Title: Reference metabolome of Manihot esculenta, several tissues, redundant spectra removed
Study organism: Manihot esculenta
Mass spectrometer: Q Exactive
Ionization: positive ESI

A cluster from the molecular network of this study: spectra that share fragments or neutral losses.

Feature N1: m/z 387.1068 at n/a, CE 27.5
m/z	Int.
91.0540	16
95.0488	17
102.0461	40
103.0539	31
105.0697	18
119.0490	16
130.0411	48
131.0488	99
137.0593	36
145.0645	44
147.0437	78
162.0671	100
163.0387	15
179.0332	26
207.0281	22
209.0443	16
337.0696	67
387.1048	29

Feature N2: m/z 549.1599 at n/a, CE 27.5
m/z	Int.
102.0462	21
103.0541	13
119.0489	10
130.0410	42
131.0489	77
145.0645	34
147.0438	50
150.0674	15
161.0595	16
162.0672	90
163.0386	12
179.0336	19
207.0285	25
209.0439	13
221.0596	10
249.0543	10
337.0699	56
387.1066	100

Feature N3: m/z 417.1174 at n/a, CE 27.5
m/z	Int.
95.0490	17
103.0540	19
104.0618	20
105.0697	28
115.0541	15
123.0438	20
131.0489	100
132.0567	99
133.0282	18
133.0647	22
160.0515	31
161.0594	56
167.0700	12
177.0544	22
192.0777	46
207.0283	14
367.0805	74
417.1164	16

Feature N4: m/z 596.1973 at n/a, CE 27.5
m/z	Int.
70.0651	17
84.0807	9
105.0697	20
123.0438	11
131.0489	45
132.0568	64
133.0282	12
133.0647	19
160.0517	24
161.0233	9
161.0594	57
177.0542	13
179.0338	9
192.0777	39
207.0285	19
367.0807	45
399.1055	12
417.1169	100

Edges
N2 - N1: 162.0531 (+C6H10O5)
N3 - N1: 30.0106 (+CH2O)
N4 - N3: 179.0799 (+C6H13NO5)

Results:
N1: [M+H]+, C20H18O8, COc1cc(C2Oc3c(OC)cc4ccc(=O)oc4c3OC2CO)ccc1O, Cleomiscosin A [level 2]. (Lignans, neolignans and related compounds / Coumarinolignans)
N2: Ion C26H29O13+, likely [M+H]+ of C26H28O13; structure open. Likely class: Coumarinolignans. Confidence 0.98.
N3: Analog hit: Cleomiscosin A | COc1cc(C2Oc3c(OC)cc4ccc(=O)oc4c3OC2CO)ccc1O | [M+H]+ | delta +30.0106 | +CH2O. (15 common, 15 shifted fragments) Formula C21H20O9, [M+H]+. The formula is firmer than the structure.
N4: Ion C27H34NO14+, likely [M+NH4]+ of C27H30O14; structure open.
